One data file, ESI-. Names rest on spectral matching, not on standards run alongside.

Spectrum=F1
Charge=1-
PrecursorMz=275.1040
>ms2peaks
275.1038 | 100 = C14H15N2O4- precursor / 124.0271 | 21 / 71.0126 | 14 = C3H3O2- / 215.0815 | 14 = C12H11N2O2- (C2H4O2 lost) / 231.1134 | 13 = C13H15N2O2- (CO2 lost) /
203.0838 | 9 / 257.0940 | 7 / 112.9799 | 7 / 211.1618 | 6
Interpretation: Ion formula C14H15N2O4-; adduct and structure open. Retention time: 60 s. CE 57.

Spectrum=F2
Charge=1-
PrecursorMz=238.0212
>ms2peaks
78.9673 | 100 = CH3S2- / 63.9438 | 40 / 146.0275 | 13 = C5H8NO2S- (C2H4O2S lost) / 114.0556 | 8 = C5H8NO2- / 134.9695 | 4 /
104.9410 | 4 / 225.9146 | 4 / 136.9793 | 4 / 113.9177 | 4
Interpretation: Likely formula C7H13NO4S2 ([M-H]-, ion C7H12NO4S2-). Class: Carboxylic acids and derivatives. Retention time: 60 s. CE 57.
Ranked candidates for C7H13NO4S2 [M-H]-: CSSCC(NC(=O)C(C)O)C(=O)O (in silico) (8%); CSSCC(NC(C)C(=O)O)C(=O)O (in silico) (7%); something else (85%)

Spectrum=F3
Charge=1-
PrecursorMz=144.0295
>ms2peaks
100.0393 | 100 = C4H6NO2- (CO2 lost) / 72.0442 | 32 = C3H6NO- (C2O3 lost) / 104.9400 | 26 / 92.1195 | 21 / 54.9925 | 20
Interpretation: Ion formula C5H6NO4-; adduct and structure open. Retention time: 57 s. CE 57.

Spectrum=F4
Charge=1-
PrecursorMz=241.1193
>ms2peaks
241.1192 | 100 = C11H17N2O4- precursor / 197.1293 | 19 = C10H17N2O2- (CO2 lost) / 181.0977 | 14 = C9H13N2O2- (C2H4O2 lost) / 169.0981 | 12 = C8H13N2O2- (C3H4O2 lost) / 124.0269 | 10 /
111.0192 | 10 = C4H3N2O2- / 71.0126 | 5 = C3H3O2- / 155.0815 | 4 = C7H11N2O2- (C4H6O2 lost) / 129.1024 | 3 = C6H13N2O- / 154.1225 | 3 = C9H16NO- (C2HNO3 lost) /
223.1089 | 3 = C11H15N2O3- (H2O lost) / 168.0882 | 2 / 110.0115 | 2 / 140.0713 | 2 = C7H10NO2- / 113.0354 | 2 = C4H5N2O2- /
173.9027 | 2 / 73.0100 | 2 / 202.8177 | 2 / 109.1203 | 2 / 167.9323 | 1 /
71.9006 | 1
Interpretation: Ion formula C11H17N2O4-; adduct and structure open. Retention time: 57 s. CE 57.

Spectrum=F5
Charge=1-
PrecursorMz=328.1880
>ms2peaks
328.1880 | 100 = C15H26N3O5- precursor / 129.1024 | 42 = C6H13N2O- / 116.0709 | 32 = C5H10NO2- / 227.1758 | 5 = C12H23N2O2- / 173.0916 | 4 = C7H13N2O3- /
155.0820 | 4 = C7H11N2O2- / 211.1093 | 3 / 284.0212 | 3 / 56.0162 | 3 / 310.1754 | 3 = C15H24N3O4- (H2O lost)
Interpretation: Ion formula C15H26N3O5-; adduct and structure open. Retention time: 60 s. CE 57.

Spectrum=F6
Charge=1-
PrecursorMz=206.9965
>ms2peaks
80.9643 | 100 = HO3S- / 206.9966 | 33 = C6H7O6S- precursor / 79.9565 | 15
Interpretation: Likely formula C6H8O6S ([M-H]-, ion C6H7O6S-). Retention time: 59 s. CE 57.
Ranked candidates for C6H8O6S [M-H]-: hydroxy-[5-(hydroxymethyl)furan-2-yl]methanesulfonic acid, O=S(=O)(O)C(O)c1ccc(CO)o1 (31%); 2-(2,5-dioxooxolan-3-yl)ethanesulfonic acid, O=C1CC(CCS(=O)(=O)O)C(=O)O1 (5%); (4-methyl-2,5-dioxooxolan-3-yl)methanesulfonic acid, CC1C(=O)OC(=O)C1CS(=O)(=O)O (5%); 4.5-Dimethyl-3-hydroxy-2,5-dihydrofuran-2-one sulfate, CC1=C(OS(=O)(=O)O)C(=O)OC1C (3%); something else (56%)

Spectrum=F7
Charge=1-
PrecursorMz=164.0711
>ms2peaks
147.0441 | 100 = C9H7O2- (NH3 lost) / 164.0710 | 85 = C9H10NO2- precursor / 72.0080 | 37 = C2H2NO2- (C7H8 lost) / 108.0655 | 14 / 136.8780 | 13 /
115.0899 | 13
Interpretation: Likely formula C9H11NO2 ([M-H]-, ion C9H10NO2-). Retention time: 60 s. CE 57.
Ranked candidates for C9H11NO2 [M-H]-: Phenylalanine, NC(Cc1ccccc1)C(=O)O (41%); something else (59%)

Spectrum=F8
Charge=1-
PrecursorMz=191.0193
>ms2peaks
111.0079 | 100 = C5H3O3- (CH4O4 lost) / 87.0079 | 52 = C3H3O3- / 85.0286 | 32 = C4H5O2- / 191.0205 | 26 = C6H7O7- precursor / 102.9478 | 22 /
117.0362 | 8 / 129.0187 | 7 = C5H5O4- (CH2O3 lost) / 142.9914 | 6 / 176.8184 | 5 / 70.9393 | 5 /
104.9464 | 5 / 71.0344 | 4
Interpretation: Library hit: Citric acid; C6H8O7; [M-H]-; O=C(O)CC(O)(CC(=O)O)C(=O)O. No standard was run, so an isomer is possible. (Carboxylic acids and derivatives). Retention time: 59 s. CE 57.

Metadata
MS platform: Thermo Q Exactive HF hybrid Orbitrap
Medium: Brain Heart Infusion
Treatment: Pinacidilmonohydrate
Dose: 20 µM
Run type: medium control
Material: bacterial growth medium
Sample metadata: sample source: bacterial growth media
Data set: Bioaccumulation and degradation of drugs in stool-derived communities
